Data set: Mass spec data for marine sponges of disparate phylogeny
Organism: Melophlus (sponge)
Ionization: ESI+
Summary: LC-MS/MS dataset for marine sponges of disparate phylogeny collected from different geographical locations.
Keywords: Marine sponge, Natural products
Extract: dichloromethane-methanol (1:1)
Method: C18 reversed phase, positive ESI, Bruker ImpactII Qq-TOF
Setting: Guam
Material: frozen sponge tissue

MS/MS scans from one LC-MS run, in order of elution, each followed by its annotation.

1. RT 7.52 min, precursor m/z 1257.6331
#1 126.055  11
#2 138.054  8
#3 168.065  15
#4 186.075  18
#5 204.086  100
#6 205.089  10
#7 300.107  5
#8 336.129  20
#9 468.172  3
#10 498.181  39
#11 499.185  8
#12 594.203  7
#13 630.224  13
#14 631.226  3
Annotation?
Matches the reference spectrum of Sarasinoside B2/B3. Formula C61H96N2O25, ion [M+H]+, structure CC(=O)NC1C(OC2COC(OC3CCC4(C)C5=CCC6(C)C(CCC6C(C)CC(=O)C=C(C)C)C5=CCC4C3(C)C)C(OC3OC(COC4OCC(O)C(O)C4OC4OC(CO)C(O)C(O)C4O)C(O)C(O)C3NC(C)=O)C2O)OC(CO)C(O)C1O. A positional isomer or stereoisomer could give the same spectrum.
Annotated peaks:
126.055 C6H8NO2+
138.054 C7H8NO2+
168.065 C8H10NO3+
186.075 C8H12NO4+
204.086 C8H14NO5+
300.107 C13H18NO7+
336.129 C13H22NO9+

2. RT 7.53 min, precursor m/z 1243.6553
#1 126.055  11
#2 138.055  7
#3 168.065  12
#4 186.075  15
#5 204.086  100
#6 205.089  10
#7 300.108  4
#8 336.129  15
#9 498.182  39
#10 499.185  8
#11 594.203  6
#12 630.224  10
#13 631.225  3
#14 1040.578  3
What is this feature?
Ion formula C61H99N2O24+; adduct and structure open. Estimated probability 0.94.
Annotated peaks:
126.055 C6H8NO2+
138.055 C7H8NO2+
168.065 C8H10NO3+
186.075 C8H12NO4+
204.086 C8H14NO5+
336.129 C13H22NO9+

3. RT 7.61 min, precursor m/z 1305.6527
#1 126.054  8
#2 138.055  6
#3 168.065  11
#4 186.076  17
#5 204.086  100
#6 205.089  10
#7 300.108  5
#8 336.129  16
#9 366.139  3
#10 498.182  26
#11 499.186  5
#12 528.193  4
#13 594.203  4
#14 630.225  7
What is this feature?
Ion formula C62H101N2O27+; adduct and structure open. Estimated probability 0.98.
Annotated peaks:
126.054 C6H8NO2+
138.055 C7H8NO2+
168.065 C8H10NO3+
186.076 C8H12NO4+
204.086 C8H14NO5+
300.108 C13H18NO7+
336.129 C13H22NO9+

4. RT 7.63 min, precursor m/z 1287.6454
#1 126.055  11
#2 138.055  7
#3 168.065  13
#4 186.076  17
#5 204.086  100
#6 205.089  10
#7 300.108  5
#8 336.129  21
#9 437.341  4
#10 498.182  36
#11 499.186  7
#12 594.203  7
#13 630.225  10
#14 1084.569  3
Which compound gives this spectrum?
C62H99N2O26+; most likely C62H98N2O26 as [M+H]+. No structure assigned. Estimated probability 0.97.
Annotated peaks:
126.055 C6H8NO2+
138.055 C7H8NO2+
168.065 C8H10NO3+
186.076 C8H12NO4+
204.086 C8H14NO5+
300.108 C13H18NO7+
336.129 C13H22NO9+

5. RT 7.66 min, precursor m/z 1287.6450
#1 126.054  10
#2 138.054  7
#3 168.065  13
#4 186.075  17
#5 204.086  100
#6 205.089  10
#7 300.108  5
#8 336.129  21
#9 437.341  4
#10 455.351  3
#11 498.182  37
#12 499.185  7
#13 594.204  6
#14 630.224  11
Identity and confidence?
C62H99N2O26+; most likely C62H98N2O26 as [M+H]+. No structure assigned. Estimated probability 0.97.
Annotated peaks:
126.054 C6H8NO2+
138.054 C7H8NO2+
168.065 C8H10NO3+
186.075 C8H12NO4+
204.086 C8H14NO5+
300.108 C13H18NO7+
336.129 C13H22NO9+
437.341 C30H45O2+

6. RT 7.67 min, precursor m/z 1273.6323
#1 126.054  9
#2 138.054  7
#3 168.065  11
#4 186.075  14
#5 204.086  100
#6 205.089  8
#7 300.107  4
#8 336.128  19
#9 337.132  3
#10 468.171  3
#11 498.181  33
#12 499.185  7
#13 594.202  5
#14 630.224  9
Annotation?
Ion formula C61H97N2O26+; adduct and structure open. Class: Organooxygen compounds. Estimated probability 0.95.
Annotated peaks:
126.054 C6H8NO2+
138.054 C7H8NO2+
168.065 C8H10NO3+
186.075 C8H12NO4+
204.086 C8H14NO5+
300.107 C13H18NO7+
336.128 C13H22NO9+
498.181 C19H32NO14+

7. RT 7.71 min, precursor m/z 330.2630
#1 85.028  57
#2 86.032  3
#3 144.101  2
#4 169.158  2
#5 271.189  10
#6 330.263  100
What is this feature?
Fragments are those of a acylcarnitine. Mass fits CAR 11:0, C18H35NO4, as [M+H]+. The spectrum gives chain length, not branching or attachment site.
Annotated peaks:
85.028 C4H5O2+
169.158 C11H21O+
271.189 C15H27O4+ (C3H9N lost)
330.263 C18H36NO4+ precursor

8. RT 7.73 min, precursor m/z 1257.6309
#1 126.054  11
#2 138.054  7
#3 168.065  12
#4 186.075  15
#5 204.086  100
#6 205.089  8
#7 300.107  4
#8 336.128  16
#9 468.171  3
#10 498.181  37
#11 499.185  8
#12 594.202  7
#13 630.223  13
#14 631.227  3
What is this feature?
[M+H]+, C61H96N2O25, CC(C)=CC(=O)CC(C)C1CCC2C3=CCC4C(C)(CCC(OC5OCC(OC6OC(CO)C(O)C(O)C6NC(C)=O)C(O)C5OC5OC(COC6OCC(O)C(O)C6OC6OC(CO)C(O)C(O)C6O)C(O)C(O)C5NC(C)=O)C4(C)C)C3=CCC21C, Sarasinoside B2/B3 [level 2] Stereochemistry is not determined.
Annotated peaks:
126.054 C6H8NO2+
138.054 C7H8NO2+
168.065 C8H10NO3+
186.075 C8H12NO4+
204.086 C8H14NO5+
300.107 C13H18NO7+
336.128 C13H22NO9+
498.181 C19H32NO14+
